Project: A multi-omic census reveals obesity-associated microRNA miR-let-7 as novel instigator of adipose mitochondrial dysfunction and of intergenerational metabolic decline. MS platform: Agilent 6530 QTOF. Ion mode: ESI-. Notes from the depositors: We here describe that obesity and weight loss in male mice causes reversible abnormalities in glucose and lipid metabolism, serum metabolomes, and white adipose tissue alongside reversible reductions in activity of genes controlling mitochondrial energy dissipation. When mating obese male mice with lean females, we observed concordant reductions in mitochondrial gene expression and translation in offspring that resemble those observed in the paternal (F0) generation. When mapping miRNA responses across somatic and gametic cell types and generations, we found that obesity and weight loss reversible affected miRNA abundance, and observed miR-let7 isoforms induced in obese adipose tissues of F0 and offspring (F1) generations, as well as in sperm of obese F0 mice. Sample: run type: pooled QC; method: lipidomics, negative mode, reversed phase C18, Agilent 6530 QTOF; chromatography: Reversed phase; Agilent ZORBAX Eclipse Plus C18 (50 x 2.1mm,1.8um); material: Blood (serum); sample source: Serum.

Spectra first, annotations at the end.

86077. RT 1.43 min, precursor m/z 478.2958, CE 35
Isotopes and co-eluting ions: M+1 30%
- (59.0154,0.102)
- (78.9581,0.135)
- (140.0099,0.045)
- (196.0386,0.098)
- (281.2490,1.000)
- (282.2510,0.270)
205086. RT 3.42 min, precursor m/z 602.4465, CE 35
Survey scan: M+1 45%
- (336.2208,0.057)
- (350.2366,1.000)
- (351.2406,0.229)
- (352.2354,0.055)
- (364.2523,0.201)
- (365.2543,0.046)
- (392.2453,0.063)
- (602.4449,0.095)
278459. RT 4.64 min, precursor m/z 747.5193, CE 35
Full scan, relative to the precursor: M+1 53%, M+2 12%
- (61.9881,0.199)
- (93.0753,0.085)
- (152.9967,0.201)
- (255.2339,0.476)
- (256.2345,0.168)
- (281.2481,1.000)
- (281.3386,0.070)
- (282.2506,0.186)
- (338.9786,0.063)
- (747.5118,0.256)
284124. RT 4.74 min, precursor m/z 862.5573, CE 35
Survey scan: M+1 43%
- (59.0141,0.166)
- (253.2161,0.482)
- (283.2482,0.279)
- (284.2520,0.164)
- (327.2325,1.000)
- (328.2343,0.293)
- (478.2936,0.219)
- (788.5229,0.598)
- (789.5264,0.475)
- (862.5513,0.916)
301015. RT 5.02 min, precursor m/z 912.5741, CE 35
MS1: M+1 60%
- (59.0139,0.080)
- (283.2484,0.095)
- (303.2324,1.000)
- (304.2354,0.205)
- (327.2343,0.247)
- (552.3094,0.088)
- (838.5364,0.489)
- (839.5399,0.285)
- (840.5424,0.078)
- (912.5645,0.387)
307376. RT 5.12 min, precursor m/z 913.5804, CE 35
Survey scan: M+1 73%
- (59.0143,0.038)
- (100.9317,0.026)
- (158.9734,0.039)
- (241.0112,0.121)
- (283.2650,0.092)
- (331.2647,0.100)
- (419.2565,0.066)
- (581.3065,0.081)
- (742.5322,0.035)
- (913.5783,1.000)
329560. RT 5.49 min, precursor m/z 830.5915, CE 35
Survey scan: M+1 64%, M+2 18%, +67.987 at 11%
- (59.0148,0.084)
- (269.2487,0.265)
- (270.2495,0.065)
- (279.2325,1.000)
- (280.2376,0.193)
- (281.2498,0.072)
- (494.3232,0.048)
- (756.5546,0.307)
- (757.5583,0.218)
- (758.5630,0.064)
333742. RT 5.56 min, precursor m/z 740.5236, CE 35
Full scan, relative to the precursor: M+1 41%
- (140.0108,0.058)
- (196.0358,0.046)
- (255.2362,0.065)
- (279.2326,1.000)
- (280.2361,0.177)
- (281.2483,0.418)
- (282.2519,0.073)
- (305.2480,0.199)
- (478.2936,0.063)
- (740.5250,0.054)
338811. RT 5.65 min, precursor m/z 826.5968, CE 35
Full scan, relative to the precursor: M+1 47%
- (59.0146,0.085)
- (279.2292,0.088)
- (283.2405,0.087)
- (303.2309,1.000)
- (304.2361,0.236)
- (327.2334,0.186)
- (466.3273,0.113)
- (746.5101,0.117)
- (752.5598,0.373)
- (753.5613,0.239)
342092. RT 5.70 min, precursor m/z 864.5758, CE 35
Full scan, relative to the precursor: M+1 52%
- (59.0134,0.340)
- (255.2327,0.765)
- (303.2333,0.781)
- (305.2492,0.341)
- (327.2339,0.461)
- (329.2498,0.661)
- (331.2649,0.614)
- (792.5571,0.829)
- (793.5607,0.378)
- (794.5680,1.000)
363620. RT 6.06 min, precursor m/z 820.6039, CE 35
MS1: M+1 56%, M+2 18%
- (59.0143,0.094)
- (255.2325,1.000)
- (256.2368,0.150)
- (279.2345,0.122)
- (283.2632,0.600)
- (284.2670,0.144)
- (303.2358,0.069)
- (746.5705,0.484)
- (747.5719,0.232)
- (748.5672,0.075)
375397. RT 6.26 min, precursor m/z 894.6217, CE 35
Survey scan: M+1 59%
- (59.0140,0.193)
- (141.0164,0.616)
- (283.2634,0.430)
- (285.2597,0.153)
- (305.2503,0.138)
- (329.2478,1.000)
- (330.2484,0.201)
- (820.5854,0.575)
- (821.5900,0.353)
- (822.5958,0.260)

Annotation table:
86077 (478.2958): Lipid LPE 18:1 (C23H46NO7P, [M-H]-), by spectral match. Double-bond position and branching are not determined. Compound class: lysophosphatidylethanolamine.
Peak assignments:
  281.2490: C18H33O2-
  78.9581: O3P-
205086 (602.4465): C33H64NO6S-; most likely C33H65NO6S as [M-H]-. No structure assigned. Likely class: Fatty Acyls.
Peak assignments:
  602.4449: C33H64NO6S- precursor
  392.2453: C19H38NO5S-
  364.2523: C18H38NO4S-
  350.2366: C17H36NO4S-
  336.2208: C16H34NO4S-
278459 (747.5193): Fragments are those of a phosphatidylglycerol (or its isomer BMP). Mass fits PG 16:0_18:1, C40H77O10P, as [M-H]-.
Peak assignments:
  747.5118: C40H76O10P- precursor
  281.2481: C18H33O2-
  255.2339: C16H31O2-
  152.9967: C3H6O5P-
284124 (862.5573): Lipid: PC 16:1_22:6 (C46H78NO8P, [M+CH3COO]-).
Peak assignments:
  862.5513: C48H81NO10P- precursor
  788.5229: C45H75NO8P- (C3H6O2 lost)
  253.2161: C16H29O2-
  59.0141: C2H3O2-
301015 (912.5741): Fragments are those of a phosphatidylcholine. Mass fits PC 20:4_22:6, C50H80NO8P, as [M+CH3COO]-.
Peak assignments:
  838.5364: C49H77NO8P- (C3H6O2 lost)
  552.3094: C29H47NO7P-
  327.2343: C22H31O2-
  303.2324: C20H31O2-
  59.0139: C2H3O2-
307376 (913.5804): Lipid: PI 18:0_22:4 (C49H87O13P, [M-H]-).
Peak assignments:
  913.5783: C49H86O13P- precursor
  581.3065: C27H50O11P-
  331.2647: C22H35O2-
  283.2650: C18H35O2-
  241.0112: C6H10O8P-
  59.0143: C2H3O2-
329560 (830.5915): Head-group and chain ions give phosphatidylcholine: PC 17:0_18:2, C43H82NO8P, [M+CH3COO]-.
Peak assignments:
  756.5546: C42H79NO8P- (C3H6O2 lost)
  494.3232: C24H49NO7P-
  281.2498: C18H33O2-
  279.2325: C18H31O2-
  269.2487: C17H33O2-
  59.0148: C2H3O2-
333742 (740.5236): Fragments are those of a phosphatidylethanolamine. Mass fits PE 18:1_18:2, C41H76NO8P, as [M-H]-.
Peak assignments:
  740.5250: C41H75NO8P- precursor
  478.2936: C23H45NO7P-
  305.2480: C20H33O2-
  281.2483: C18H33O2-
  279.2326: C18H31O2-
  140.0108: C2H7NO4P-
338811 (826.5968): [M+CH3COO]- of C44H82NO7P. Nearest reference: PC O-36:4; the fit is partial. Belongs to ether phosphatidylcholine.
Peak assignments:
  466.3273: C23H49NO6P-
  303.2309: C20H31O2-
342092 (864.5758): phosphatidylcholine; PC 16:0_22:6; C46H80NO8P; [M+CH3COO]-.
Peak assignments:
  794.5680: C45H81NO8P- (C3H2O2 lost)
  331.2649: C22H35O2-
  329.2498: C22H33O2-
  327.2339: C22H31O2-
  305.2492: C20H33O2-
  303.2333: C20H31O2-
  255.2327: C16H31O2-
  59.0134: C2H3O2-
363620 (820.6039): [M+CH3COO]- of PC 16:0_18:0, C42H84NO8P (rule-based lipid annotation).
Peak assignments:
  746.5705: C41H81NO8P- (C3H6O2 lost)
  303.2358: C20H31O2-
  283.2632: C18H35O2-
  279.2345: C18H31O2-
  255.2325: C16H31O2-
  59.0143: C2H3O2-
375397 (894.6217): [M+CH3COO]- of PC 18:0_22:5, C48H86NO8P (rule-based lipid annotation).
Peak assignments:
  820.5854: C47H83NO8P- (C3H6O2 lost)
  329.2478: C22H33O2-
  305.2503: C20H33O2-
  285.2597: C21H33-
  283.2634: C18H35O2-
  59.0140: C2H3O2-
